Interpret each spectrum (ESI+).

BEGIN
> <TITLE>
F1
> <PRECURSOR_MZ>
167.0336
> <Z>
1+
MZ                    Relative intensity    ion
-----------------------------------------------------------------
79.053                10.24                 C6H7+ loss of C2O4
81.044                5.23
107.085               5.75
122.071               25.45
139.074               5.57
139.098               36.81
140.080               7.15
149.023               100.00                C8H5O3+ loss of H2O
149.058               6.65
152.062               11.04
END
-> C8H7O4+; most likely C8H6O4 as [M+H]+. No structure assigned. Eluted at 18.0 min.
Ranked candidates for C8H6O4 [M+H]+: Terephthalic acid, O=C(O)c1ccc(C(=O)O)cc1: 0.30 | Piperonylic Acid, O=C(O)c1ccc2c(c1)OCO2: 0.04 | other: 0.66

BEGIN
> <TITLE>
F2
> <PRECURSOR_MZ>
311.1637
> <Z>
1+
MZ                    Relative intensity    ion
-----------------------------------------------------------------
135.044               52.29                 C8H7O2+ methylenedioxybenzyl or methoxybenzoyl
161.096               100.00                C11H13O+ (*C(=O)c1ccc(C(C)(C)C)cc1)
177.054               9.69                  C10H9O3+ (*C(=O)CC(=O)c1ccc(OC)cc1)
203.106               4.58                  C13H15O2+ (*C(=O)CC(=O)c1ccc(C(C)(C)C)cc1)
209.117               7.43
311.166               35.18                 precursor
END
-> C20H22O3, seen as [M+H]+. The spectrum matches Avobenzone, COc1ccc(C(=O)CC(=O)c2ccc(C(C)(C)C)cc2)cc1 (MSI level 2). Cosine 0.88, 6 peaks. Eluted at 20.6 min.

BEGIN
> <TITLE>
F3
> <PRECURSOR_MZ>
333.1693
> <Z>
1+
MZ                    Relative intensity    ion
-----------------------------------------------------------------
213.128               7.39                  C15H17O+ loss of C4H8O4
227.106               6.58                  C15H15O2+ loss of C4H10O3
227.143               8.98                  C16H19O+ loss of C3H6O4
245.153               9.09                  C16H21O2+ loss of C3H4O3
255.138               8.07                  C17H19O2+ loss of C2H6O3
269.154               9.59                  C18H21O2+ loss of CH2O2 + H2O
273.146               8.44
287.163               14.00                 C18H23O3+ loss of CH2O2
315.157               11.92
333.168               100.00                precursor
END
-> Ion formula C19H25O5+; adduct and structure open. Eluted at 10.7 min.

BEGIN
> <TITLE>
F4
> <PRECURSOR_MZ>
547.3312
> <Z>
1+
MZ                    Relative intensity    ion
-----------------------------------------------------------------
87.044                10.77                 C4H7O2+
89.059                100.00                C4H9O2+
96.127                5.51
103.015               5.62
133.086               47.44                 C6H13O3+
135.951               5.59
147.924               6.67
275.772               7.61
372.932               5.55
509.353               5.58
END
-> Ion formula C24H51O13+; adduct and structure open. Another ion of the same compound would help confirm this. Eluted at 6.8 min.

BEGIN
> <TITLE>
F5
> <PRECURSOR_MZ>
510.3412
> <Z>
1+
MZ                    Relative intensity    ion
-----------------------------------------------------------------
104.107               100.00                C5H14NO+
132.102               26.03                 C6H14NO2+
510.343               17.29                 precursor
END
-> LDGCC 18:4, CCC=CCC=CCC=CCC=CCCCCC(=O)OCC(O)COC(OCC[N+](C)(C)C)C(=O)[O-] or a close isomer (C28H47NO7, [M+H]+). Likely class: Fatty Acyls. Eluted at 15.8 min.
Ranked candidates for C28H47NO7 [M+H]+: LDGCC 18:4, CCC=CCC=CCC=CCC=CCCCCC(=O)OCC(O)COC(OCC[N+](C)(C)C)C(=O)[O-]: 0.39 | other: 0.61

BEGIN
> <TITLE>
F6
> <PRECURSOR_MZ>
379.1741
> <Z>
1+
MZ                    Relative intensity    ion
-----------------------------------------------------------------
149.023               31.18                 C8H5O3+
193.049               69.57                 C10H9O4+ loss of C10H18O3
273.148               23.07                 C17H21O3+ loss of C3H6O4
281.100               38.71
297.147               24.08                 C19H21O3+ loss of CH6O4
315.158               25.87                 C19H23O4+ loss of CH2O2 + H2O
317.240               29.87
333.170               29.05
361.164               28.49                 C20H25O6+ loss of H2O
379.174               100.00                precursor
END
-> C20H27O7+; most likely C20H26O7 as [M+H]+. No structure assigned. Eluted at 8.8 min.
Ranked candidates for C20H26O7 [M+H]+: Chaparrinone, CC1=CC(=O)C(O)C2(C)C1CC1OC(=O)CC3C(C)C(O)C4(O)OCC13C42: 0.19 | other: 0.81

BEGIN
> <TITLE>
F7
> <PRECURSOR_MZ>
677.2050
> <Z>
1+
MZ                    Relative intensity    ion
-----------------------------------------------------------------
149.023               55.37                 C8H5O3+
193.050               59.96                 C10H9O4+
227.052               74.80                 C8H12NaO6+
281.102               44.92                 C14H17O6+
325.125               41.46                 C14H22NaO7+
365.120               100.00                C16H22NaO8+
385.091               24.56                 C20H17O8+
463.121               95.95
561.194               37.77                 C26H34NaO12+ loss of C4H4O4
677.203               28.30                 precursor
END
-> C30H38NaO16+; most likely C30H38O16 as [M+Na]+. No structure assigned. Eluted at 13.9 min.

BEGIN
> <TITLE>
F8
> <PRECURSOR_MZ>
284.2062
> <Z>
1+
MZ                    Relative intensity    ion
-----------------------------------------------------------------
89.059                100.00                C4H9O2+ loss of C8H21NO4
90.062                6.70
107.070               7.72                  C4H11O3+ loss of C8H19NO3
133.086               81.45                 C6H13O3+ loss of C6H17NO3
151.096               8.80                  C6H15O4+ loss of C6H15NO2
177.112               9.80
195.123               6.72
238.107               6.71
239.149               35.47                 C10H23O6+ loss of C2H7N
266.101               7.28
END
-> C12H30NO6+; most likely C12H26O6 as [M+NH4]+. No structure assigned. Eluted at 2.8 min.
Ranked candidates for C12H26O6 [M+NH4]+: 3,6,9,12,15-Pentaoxaheptadecan-1-ol, CCOCCOCCOCCOCCOCCO: 0.41 | other: 0.59

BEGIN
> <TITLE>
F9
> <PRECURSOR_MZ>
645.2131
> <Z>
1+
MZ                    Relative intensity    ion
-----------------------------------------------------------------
69.069                17.32                 C5H9+
149.023               53.66                 C8H5O3+
207.063               27.42                 C9H12NaO4+
217.086               38.11                 C13H13O3+
227.052               66.70                 C8H12NaO6+
235.095               16.19
419.170               32.01                 C22H27O8+
441.148               11.68
461.140               12.94                 C21H26NaO10+ loss of C9H12O4
645.213               100.00                precursor
END
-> C30H38NaO14+; most likely C30H38O14 as [M+Na]+. No structure assigned. Eluted at 16.6 min.

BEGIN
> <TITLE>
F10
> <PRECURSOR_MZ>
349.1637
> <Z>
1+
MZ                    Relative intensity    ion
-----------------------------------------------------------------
173.095               61.30                 C12H13O+ loss of C7H12O5
187.110               56.94
215.106               70.25                 C14H15O2+ loss of C5H10O4
243.138               81.02                 C16H19O2+ loss of C3H6O4
257.152               63.43                 C17H21O2+ loss of C2H4O4
271.130               98.53
285.148               79.94                 C18H21O3+ loss of CH2O2 + H2O
289.143               75.69                 C17H21O4+ loss of C2H4O2
303.159               100.00                C18H23O4+ loss of CH2O2
331.154               61.42                 C19H23O5+ loss of H2O
END
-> Ion formula C19H25O6+; adduct and structure open. Eluted at 10.8 min.

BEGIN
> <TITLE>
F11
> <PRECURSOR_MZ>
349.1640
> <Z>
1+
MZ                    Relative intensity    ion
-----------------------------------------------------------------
59.049                100.00                C3H7O+
99.007                40.68                 C4H3O3+
157.049               52.02                 C7H9O4+ loss of C12H16O2
243.138               36.40                 C16H19O2+ loss of C3H6O4
257.115               27.87
271.134               33.73
285.147               50.15                 C18H21O3+ loss of CH2O2 + H2O
303.122               29.25                 C17H19O5+ loss of C2H6O
303.159               36.85                 C18H23O4+ loss of CH2O2
331.158               41.03
END
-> C19H25O6+; most likely C19H24O6 as [M+H]+. No structure assigned. Eluted at 8.6 min.
Ranked candidates for C19H24O6 [M+H]+: C=C(C)C1CC=C2C(=O)OC(CC3(C)CC(=O)C(CC(=O)C1)O3)C2O: 0.09 | Eurycomalactone, CC1=CC(=O)C(O)C2(C)C1CC(=O)C1(C)C3C(=O)OC(C3C)C(O)C12: 0.05 | Eremantholide A, CC1=CC2OC(=O)C3(C)C2C(CC2(C)OC1=CC2=O)OC3(O)C(C)C: 0.05 | other: 0.81

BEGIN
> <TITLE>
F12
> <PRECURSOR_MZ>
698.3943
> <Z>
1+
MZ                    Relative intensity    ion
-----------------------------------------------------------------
86.036                11.35
87.044                7.73                  C4H7O2+
89.059                28.96                 C4H9O2+
107.049               22.09                 C7H7O+
121.064               13.02                 C8H9O+
133.065               11.96                 C9H9O+
133.086               12.84                 C6H13O3+
135.043               9.56                  C8H7O2+
161.059               4.70                  C10H9O2+
179.070               100.00                C10H11O3+
END
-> C32H60NO15+; most likely C32H56O15 as [M+NH4]+. No structure assigned. Likely class: Benzene and substituted derivatives. Eluted at 11.9 min.
Ranked candidates for C32H56O15 [M+NH4]+: O=C(COc1ccccc1)OCCOCCOCCOCCOCCOCCOCCOCCOCCOCCOCCOCCO (in silico): 0.19 | other: 0.81

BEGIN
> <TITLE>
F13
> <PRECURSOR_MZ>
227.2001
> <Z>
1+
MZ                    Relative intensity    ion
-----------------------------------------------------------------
69.070                28.33                 C5H9+ loss of C9H18O2
95.085                55.31                 C7H11+ loss of C7H16O2
100.112               46.06
109.101               72.23                 C8H13+ loss of C6H14O2
121.101               45.66                 C9H13+ loss of C5H14O2
123.116               34.34                 C9H15+ loss of C5H12O2
135.116               35.43
149.132               44.77                 C11H17+ loss of C3H10O2
151.148               100.00                C11H19+ loss of C3H8O2
191.179               39.17                 C14H23+ loss of 2 H2O
END
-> C14H27O2+; most likely C14H26O2 as [M+H]+. No structure assigned. Eluted at 16.2 min.

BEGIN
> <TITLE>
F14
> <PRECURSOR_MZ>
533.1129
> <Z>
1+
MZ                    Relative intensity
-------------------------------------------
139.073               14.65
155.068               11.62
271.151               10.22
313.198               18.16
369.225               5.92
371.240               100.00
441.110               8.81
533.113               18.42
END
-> Not annotated. Eluted at 17.6 min.

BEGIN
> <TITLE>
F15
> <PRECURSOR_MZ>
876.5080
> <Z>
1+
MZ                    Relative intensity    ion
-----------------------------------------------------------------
87.044                30.08
139.075               34.42                 C8H11O2+
145.101               29.61
149.096               35.62                 C10H13O+
161.095               39.94                 C11H13O+
167.106               33.81                 C10H15O2+
177.090               51.17                 C11H13O2+
195.101               100.00                C11H15O3+
213.112               83.25                 C11H17O4+
257.153               34.72                 C17H21O2+
END
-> Formula C47H70O14, ion [M+NH4]+. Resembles pectenotoxin 2 (CC1=CC(C)CC2(C)CCC(O2)C23CCC(C)(CC(O2)C2OC(C)(CC2=O)C(O)C2CCC4(CCCC(O4)C(C)C(=O)OC4CC(C5(O)OCCC(C)C5O)OC4C=C1)O2)O3) but not peak for peak; possibly an isomer. (Phenylpropanoids and polyketides / Macrolides and analogues). Eluted at 18.7 min.

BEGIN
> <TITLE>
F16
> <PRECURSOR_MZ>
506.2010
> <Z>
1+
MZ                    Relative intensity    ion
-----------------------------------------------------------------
69.070                11.80                 C5H9+
149.023               100.00                C8H5O3+
193.049               36.16                 C10H9O4+
217.085               22.97                 C13H13O3+
235.097               36.57                 C13H15O4+
255.085               16.43
323.148               14.67                 C17H23O6+ loss of C8H9NO4
341.066               18.77
385.092               15.54
427.137               22.90                 C23H23O8+ loss of C2H9NO2
END
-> C25H32NO10+; most likely C25H28O10 as [M+NH4]+. No structure assigned. Eluted at 14.9 min.

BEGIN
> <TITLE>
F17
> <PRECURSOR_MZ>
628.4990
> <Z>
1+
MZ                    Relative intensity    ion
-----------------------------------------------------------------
57.070                12.15                 C4H9+
71.085                18.37                 C5H11+
85.101                26.46                 C6H13+
87.044                9.45                  C4H7O2+
89.060                100.00                C4H9O2+
97.101                6.82                  C7H13+
107.070               7.01                  C4H11O3+
128.133               4.79
133.086               48.17                 C6H13O3+
177.112               8.65                  C8H17O4+
END
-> C32H70NO10+; most likely C32H66O10 as [M+NH4]+. No structure assigned. Likely class: Organooxygen compounds. Eluted at 20.8 min.
Ranked candidates for C32H66O10 [M+NH4]+: CCCCCCCCCCCCCCOCCOCCOCCOCCOCCOCCOCCOCCOCCO: 0.50 | other: 0.50

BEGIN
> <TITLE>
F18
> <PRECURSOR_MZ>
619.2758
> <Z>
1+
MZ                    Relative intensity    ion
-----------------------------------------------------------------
363.195               4.74                  C24H27O3+
406.175               4.81                  C23H24N3O4+
407.182               6.40
434.207               6.10                  C25H28N3O4+ loss of C8H11NO4
435.215               5.99                  C27H31O5+ loss of C6H8N4O3
436.223               100.00                C25H30N3O4+ loss of C8H9NO4
480.212               68.41                 C26H30N3O6+ loss of C7H9NO2
557.274               5.07                  C32H37N4O5+ loss of CH2O3
601.267               8.78
619.276               12.61                 precursor
END
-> C33H39N4O8+; most likely C33H38N4O8 as [M+H]+. No structure assigned. Likely class: Tetrapyrroles and derivatives. Eluted at 10.5 min.

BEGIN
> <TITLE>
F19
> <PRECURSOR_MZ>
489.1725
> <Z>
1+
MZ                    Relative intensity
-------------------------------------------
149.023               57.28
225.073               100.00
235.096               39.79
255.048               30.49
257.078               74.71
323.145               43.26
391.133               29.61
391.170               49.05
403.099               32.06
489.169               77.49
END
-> Unassigned. Eluted at 14.3 min.

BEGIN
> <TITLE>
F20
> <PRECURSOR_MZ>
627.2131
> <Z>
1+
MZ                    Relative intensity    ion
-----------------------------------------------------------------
149.023               100.00
193.049               54.23
217.086               57.11
255.086               29.09                 C10H17F2O3S+
305.062               43.44
323.149               59.45                 C15H25F2O3S+
351.144               27.59
373.125               25.16
511.159               39.27
539.151               30.47                 C33H24F3NOS+•
END
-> Level 4: C33H33F3N2O5S | [M+H]+. Eluted at 17.1 min.

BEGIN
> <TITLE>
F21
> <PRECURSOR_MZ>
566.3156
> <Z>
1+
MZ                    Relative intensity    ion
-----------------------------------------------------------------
86.036                7.32
87.044                4.34                  C4H7O2+
89.059                26.64                 C4H9O2+
107.049               15.81                 C7H7O+
121.065               12.05                 C8H9O+
133.065               9.28                  C9H9O+
133.086               14.82                 C6H13O3+
135.044               6.29                  C8H7O2+
161.059               4.78                  C10H9O2+
179.070               100.00                C10H11O3+
END
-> C26H48NO12+; most likely C26H44O12 as [M+NH4]+. No structure assigned. Likely class: Benzene and substituted derivatives. Eluted at 11.3 min.
Ranked candidates for C26H44O12 [M+NH4]+: O=C(COc1ccccc1)OCCOCCOCCOCCOCCOCCOCCOCCOCCO (in silico): 0.16 | other: 0.84

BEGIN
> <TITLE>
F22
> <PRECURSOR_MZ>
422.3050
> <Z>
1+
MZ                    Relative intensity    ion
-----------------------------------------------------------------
293.177               15.87                 C20H23NO+•
320.201               61.57                 C22H26NO+ loss of C6H14O
334.216               100.00                C23H28NO+ loss of C5H12O
335.224               53.96                 C23H29NO+•
362.248               60.50                 C25H32NO+ loss of C3H8O
364.263               28.42                 C25H34NO+ loss of C3H6O
367.214               25.46
377.271               59.52                 C26H35NO+•
390.279               26.83                 C27H36NO+ loss of CH4O
422.305               66.06                 precursor
END
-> Tentative composition C28H40NO2+. Eluted at 21.3 min.

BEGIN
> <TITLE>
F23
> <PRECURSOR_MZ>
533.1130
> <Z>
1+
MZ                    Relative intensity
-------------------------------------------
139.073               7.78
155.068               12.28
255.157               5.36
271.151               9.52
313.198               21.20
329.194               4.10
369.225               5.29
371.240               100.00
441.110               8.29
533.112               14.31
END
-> No annotation. Eluted at 17.7 min.

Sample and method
Source given for the study: environmental samples
Acquired on: Q Exactive
Preparation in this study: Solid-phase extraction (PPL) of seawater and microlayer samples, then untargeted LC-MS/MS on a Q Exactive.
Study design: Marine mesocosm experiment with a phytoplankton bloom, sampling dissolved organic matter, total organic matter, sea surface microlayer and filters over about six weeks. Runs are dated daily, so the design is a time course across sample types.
Setting: seaspray mesocosm
Extract: solid-phase extraction (PPL)
Material: dissolved organic matter
Project: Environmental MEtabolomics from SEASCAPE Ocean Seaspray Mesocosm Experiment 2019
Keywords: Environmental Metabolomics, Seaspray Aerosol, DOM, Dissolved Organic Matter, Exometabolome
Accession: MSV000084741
